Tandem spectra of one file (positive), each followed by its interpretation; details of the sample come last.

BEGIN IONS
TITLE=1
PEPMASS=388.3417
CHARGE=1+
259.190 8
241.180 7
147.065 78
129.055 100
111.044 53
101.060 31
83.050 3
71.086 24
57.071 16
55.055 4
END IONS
Di(2-ethylhexyl) adipate, CCCCC(CC)COC(=O)CCCCC(=O)OCC(CC)CCCC; C22H42O4, [M+NH4]+. No standard was run. Likely class: Fatty Acyls. Confidence 0.92. RT = 11.9 min CE 30.
Fragment ions: 259.190 = C14H27O4+; 147.065 = C6H11O4+; 129.055 = C6H9O3+; 111.044 = C6H7O2+; 101.060 = C5H9O2+; 71.086 = C5H11+; 57.071 = C4H9+
Structure candidates for C22H42O4 [M+NH4]+, most likely first: Di(2-ethylhexyl) adipate, CCCCC(CC)COC(=O)CCCCC(=O)OCC(CC)CCCC: 0.92; something else: 0.08

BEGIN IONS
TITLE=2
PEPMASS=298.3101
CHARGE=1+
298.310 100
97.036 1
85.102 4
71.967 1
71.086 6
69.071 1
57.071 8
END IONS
The ion is C19H40NO+. Confidence 1.00. RT = 12.0 min CE 30.
Fragment ions: 298.310 = C19H40NO+ precursor; 85.102 = C6H13+; 71.086 = C5H11+; 69.071 = C5H9+; 57.071 = C4H9+

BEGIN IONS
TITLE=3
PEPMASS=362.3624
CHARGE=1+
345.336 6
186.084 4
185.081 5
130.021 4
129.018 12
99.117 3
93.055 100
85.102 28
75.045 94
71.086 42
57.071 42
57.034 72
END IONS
[M+NH4]+ of MG O-18:0, C21H44O3. Confidence 1.00. RT = 12.0 min CE 30.
Fragment ions: 345.336 = C21H45O3+ (loss of NH3); 93.055 = C3H9O3+; 85.102 = C6H13+; 75.045 = C3H7O2+; 71.086 = C5H11+; 57.071 = C4H9+; 57.034 = C3H5O+

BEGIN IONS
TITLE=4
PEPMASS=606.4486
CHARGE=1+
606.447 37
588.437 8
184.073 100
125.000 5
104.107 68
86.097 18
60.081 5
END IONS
LPC 24:1, C32H64NO7P, [M+H]+; lysophosphatidylcholine by its class-specific fragments. RT = 12.0 min CE 30.
Fragment ions: 606.447 = C32H65NO7P+ precursor; 184.073 = C5H15NO4P+; 125.000 = C2H6O4P+; 104.107 = C5H14NO+; 86.097 = C5H12N+; 60.081 = C3H10N+

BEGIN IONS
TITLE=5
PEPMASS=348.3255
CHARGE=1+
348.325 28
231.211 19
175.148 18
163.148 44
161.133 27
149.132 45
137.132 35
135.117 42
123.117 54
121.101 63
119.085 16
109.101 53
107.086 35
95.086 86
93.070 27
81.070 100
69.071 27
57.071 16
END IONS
The ion is C23H42NO+. Confidence 0.99. RT = 12.1 min CE 30.
Fragment ions: 348.325 = C23H42NO+ precursor; 231.211 = C17H27+; 175.148 = C13H19+; 163.148 = C12H19+; 161.133 = C12H17+; 149.132 = C11H17+; 137.132 = C10H17+; 135.117 = C10H15+; 123.117 = C9H15+; 121.101 = C9H13+; 119.085 = C9H11+; 109.101 = C8H13+; 107.086 = C8H11+; 95.086 = C7H11+; 93.070 = C7H9+; 81.070 = C6H9+; 69.071 = C5H9+; 57.071 = C4H9+

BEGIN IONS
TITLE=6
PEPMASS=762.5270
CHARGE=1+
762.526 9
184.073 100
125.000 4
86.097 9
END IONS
Likely formula C40H76NO10P ([M+H]+, ion C40H77NO10P+). Likely class: Glycerophospholipids. Confidence 0.97. RT = 12.1 min CE 30.
Fragment ions: 762.526 = C40H77NO10P+ precursor; 184.073 = C5H15NO4P+; 86.097 = C5H12N+

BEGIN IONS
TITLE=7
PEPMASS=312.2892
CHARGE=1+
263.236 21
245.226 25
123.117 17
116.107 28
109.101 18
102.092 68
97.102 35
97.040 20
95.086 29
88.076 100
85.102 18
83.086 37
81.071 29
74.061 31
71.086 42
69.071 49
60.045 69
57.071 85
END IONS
The ion is C19H38NO2+. Confidence 0.99. RT = 12.1 min CE 30.
Fragment ions: 123.117 = C9H15+; 109.101 = C8H13+; 97.102 = C7H13+; 95.086 = C7H11+; 85.102 = C6H13+; 83.086 = C6H11+; 81.071 = C6H9+; 71.086 = C5H11+; 69.071 = C5H9+; 57.071 = C4H9+

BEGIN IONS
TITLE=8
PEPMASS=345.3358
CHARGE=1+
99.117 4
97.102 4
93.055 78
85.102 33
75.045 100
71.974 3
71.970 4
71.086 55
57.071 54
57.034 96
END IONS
C21H44O3, seen as [M+H]+: MG O-18:0. Compound class: ether monoacylglycerol. RT = 12.1 min CE 30.
Fragment ions: 99.117 = C7H15+; 97.102 = C7H13+; 93.055 = C3H9O3+; 85.102 = C6H13+; 75.045 = C3H7O2+; 71.086 = C5H11+; 57.071 = C4H9+; 57.034 = C3H5O+

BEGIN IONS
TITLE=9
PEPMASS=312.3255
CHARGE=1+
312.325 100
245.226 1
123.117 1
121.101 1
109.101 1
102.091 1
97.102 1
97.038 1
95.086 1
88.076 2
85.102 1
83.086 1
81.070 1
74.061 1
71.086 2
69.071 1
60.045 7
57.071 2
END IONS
Likely formula C20H41NO ([M+H]+, ion C20H42NO+). Confidence 0.95. RT = 12.2 min CE 30.
Fragment ions: 312.325 = C20H42NO+ precursor; 123.117 = C9H15+; 121.101 = C9H13+; 109.101 = C8H13+; 102.091 = C5H12NO+; 97.102 = C7H13+; 95.086 = C7H11+; 88.076 = C4H10NO+; 85.102 = C6H13+; 83.086 = C6H11+; 81.070 = C6H9+; 74.061 = C3H8NO+; 71.086 = C5H11+; 69.071 = C5H9+; 60.045 = C2H6NO+; 57.071 = C4H9+
Structure candidates for C20H41NO [M+H]+, most likely first: 3,7,11,15-tetramethylhexadecanamide, CC(C)CCCC(C)CCCC(C)CCCC(C)CC(N)=O: 0.18; something else: 0.82

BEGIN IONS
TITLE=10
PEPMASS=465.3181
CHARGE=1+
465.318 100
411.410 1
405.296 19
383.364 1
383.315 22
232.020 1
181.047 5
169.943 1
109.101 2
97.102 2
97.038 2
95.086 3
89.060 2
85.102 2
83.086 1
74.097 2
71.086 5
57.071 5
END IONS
Best ion formula, uncertain: C25H46NaO6+. RT = 12.2 min CE 30.
Fragment ions: 465.318 = C25H46NaO6+ precursor; 383.315 = C21H44NaO4+ (loss of C4H2O2); 181.047 = C7H10NaO4+; 109.101 = C8H13+; 97.102 = C7H13+; 95.086 = C7H11+; 85.102 = C6H13+; 83.086 = C6H11+; 71.086 = C5H11+; 57.071 = C4H9+

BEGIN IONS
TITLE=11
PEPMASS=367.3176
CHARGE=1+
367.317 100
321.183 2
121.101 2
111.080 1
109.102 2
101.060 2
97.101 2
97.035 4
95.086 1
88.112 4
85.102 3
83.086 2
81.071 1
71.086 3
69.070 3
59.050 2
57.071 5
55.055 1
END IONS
[M+Na]+ of MG O-18:0, C21H44O3. Another ion of the same compound would help confirm this. Confidence 0.93. RT = 12.3 min CE 30.
Fragment ions: 367.317 = C21H44NaO3+ precursor; 121.101 = C9H13+; 111.080 = C7H11O+; 109.102 = C8H13+; 101.060 = C5H9O2+; 97.101 = C7H13+; 95.086 = C7H11+; 85.102 = C6H13+; 83.086 = C6H11+; 81.071 = C6H9+; 71.086 = C5H11+; 69.070 = C5H9+; 59.050 = C3H7O+; 57.071 = C4H9+; 55.055 = C4H7+

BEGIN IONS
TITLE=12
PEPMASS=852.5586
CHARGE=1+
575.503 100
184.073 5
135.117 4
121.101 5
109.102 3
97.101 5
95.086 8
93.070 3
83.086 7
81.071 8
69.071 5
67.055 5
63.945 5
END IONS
PI 34:2, C43H79O13P, [M+NH4]+; phosphatidylinositol by its class-specific fragments. Sum composition; the individual chains are not resolved. RT = 12.3 min CE 30.
Fragment ions: 135.117 = C10H15+; 121.101 = C9H13+; 97.101 = C7H13+; 95.086 = C7H11+; 83.086 = C6H11+; 81.071 = C6H9+; 69.071 = C5H9+; 67.055 = C5H7+

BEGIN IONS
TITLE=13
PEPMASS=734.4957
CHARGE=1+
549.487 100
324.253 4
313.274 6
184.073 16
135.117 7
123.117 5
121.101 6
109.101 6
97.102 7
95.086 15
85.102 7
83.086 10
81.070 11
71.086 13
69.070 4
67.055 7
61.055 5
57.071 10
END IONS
Lipid: PS 32:1 (C38H72NO10P, [M+H]+). RT = 12.3 min CE 30.
Fragment ions: 313.274 = C19H37O3+; 135.117 = C10H15+; 123.117 = C9H15+; 121.101 = C9H13+; 109.101 = C8H13+; 97.102 = C7H13+; 95.086 = C7H11+; 85.102 = C6H13+; 83.086 = C6H11+; 81.070 = C6H9+; 71.086 = C5H11+; 69.070 = C5H9+; 67.055 = C5H7+; 57.071 = C4H9+

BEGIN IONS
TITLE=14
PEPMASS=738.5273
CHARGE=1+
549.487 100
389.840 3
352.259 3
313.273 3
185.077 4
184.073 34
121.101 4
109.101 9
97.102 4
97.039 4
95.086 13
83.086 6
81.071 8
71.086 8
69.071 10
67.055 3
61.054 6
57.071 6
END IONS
phosphatidylglycerol (or its isomer BMP); PG 32:1; C38H73O10P; [M+NH4]+. Only the total of carbons and double bonds is known. RT = 12.4 min CE 30.
Fragment ions: 109.101 = C8H13+; 97.102 = C7H13+; 95.086 = C7H11+; 83.086 = C6H11+; 81.071 = C6H9+; 71.086 = C5H11+; 69.071 = C5H9+; 57.071 = C4H9+

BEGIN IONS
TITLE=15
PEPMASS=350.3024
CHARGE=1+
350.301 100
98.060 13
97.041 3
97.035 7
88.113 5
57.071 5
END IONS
Likely formula C20H41NO2 ([M+Na]+, ion C20H41NNaO2+). Likely class: Carboxylic acids and derivatives. Another ion of the same compound would help confirm this. Confidence 0.92. RT = 12.4 min CE 30.
Fragment ions: 350.301 = C20H41NNaO2+ precursor; 98.060 = C5H8NO+; 88.113 = C5H14N+; 57.071 = C4H9+

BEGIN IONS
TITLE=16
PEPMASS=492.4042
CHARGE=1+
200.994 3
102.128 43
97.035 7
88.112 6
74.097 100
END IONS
Best ion formula, uncertain: C30H54NO4+. Confidence 0.80. RT = 12.4 min CE 30.

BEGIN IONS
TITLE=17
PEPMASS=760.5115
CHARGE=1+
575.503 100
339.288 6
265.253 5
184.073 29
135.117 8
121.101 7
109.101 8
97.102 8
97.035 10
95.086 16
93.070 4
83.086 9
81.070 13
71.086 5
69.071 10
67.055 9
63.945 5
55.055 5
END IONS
Level 3: PS 34:2 | C40H74NO10P | [M+H]+. RT = 12.5 min CE 30.
Fragment ions: 265.253 = C18H33O+; 135.117 = C10H15+; 121.101 = C9H13+; 109.101 = C8H13+; 97.102 = C7H13+; 95.086 = C7H11+; 93.070 = C7H9+; 83.086 = C6H11+; 81.070 = C6H9+; 71.086 = C5H11+; 69.071 = C5H9+; 67.055 = C5H7+; 55.055 = C4H7+

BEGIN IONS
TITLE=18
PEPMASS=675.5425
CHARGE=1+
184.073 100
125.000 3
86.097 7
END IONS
SM 32:1;O2, C37H75N2O6P, [M+H]+; sphingomyelin by its class-specific fragments. RT = 12.5 min CE 30.
Fragment ions: 184.073 = C5H15NO4P+; 86.097 = C5H12N+

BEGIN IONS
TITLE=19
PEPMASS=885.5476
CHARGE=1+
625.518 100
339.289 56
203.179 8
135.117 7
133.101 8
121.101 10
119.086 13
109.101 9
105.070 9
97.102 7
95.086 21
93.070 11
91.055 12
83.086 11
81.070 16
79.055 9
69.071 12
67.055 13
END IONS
Likely formula C47H81O13P ([M+H]+, ion C47H82O13P+). Likely class: Glycerophospholipids. Confidence 0.99. RT = 12.5 min CE 30.
Fragment ions: 625.518 = C34H74O7P+; 203.179 = C15H23+; 135.117 = C10H15+; 133.101 = C10H13+; 121.101 = C9H13+; 119.086 = C9H11+; 109.101 = C8H13+; 105.070 = C8H9+; 97.102 = C7H13+; 95.086 = C7H11+; 93.070 = C7H9+; 91.055 = C7H7+; 83.086 = C6H11+; 81.070 = C6H9+; 79.055 = C6H7+; 69.071 = C5H9+; 67.055 = C5H7+

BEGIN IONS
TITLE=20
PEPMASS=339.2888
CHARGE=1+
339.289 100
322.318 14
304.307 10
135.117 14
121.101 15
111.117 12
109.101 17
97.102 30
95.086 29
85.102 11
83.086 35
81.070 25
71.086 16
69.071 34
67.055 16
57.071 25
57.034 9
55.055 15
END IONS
The ion is C21H39O3+. Likely class: Glycerolipids. Confidence 1.00. RT = 12.5 min CE 30.
Fragment ions: 339.289 = C21H39O3+ precursor; 135.117 = C10H15+; 121.101 = C9H13+; 111.117 = C8H15+; 109.101 = C8H13+; 97.102 = C7H13+; 95.086 = C7H11+; 85.102 = C6H13+; 83.086 = C6H11+; 81.070 = C6H9+; 71.086 = C5H11+; 69.071 = C5H9+; 67.055 = C5H7+; 57.071 = C4H9+; 57.034 = C3H5O+; 55.055 = C4H7+

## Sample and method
Organism: Mus musculus
Acquired on: Thermo Q Exactive Plus Orbitrap
Time: 48 hours after transfection
Material: Neuro2A cells
Method: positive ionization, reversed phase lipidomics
Strain: N2A Piezo1 knockout cell line
Run details: chromatography: Reversed phase; Agilent InfinityLab Poroshell 120 EC-C18 (100 x 3mm,2.7um)
Dataset: Analysis of lipid profiles of N2A-Pz1-KO cells expressing tdTOMATO-vector (mock), TMEM120A, or TMEM120B
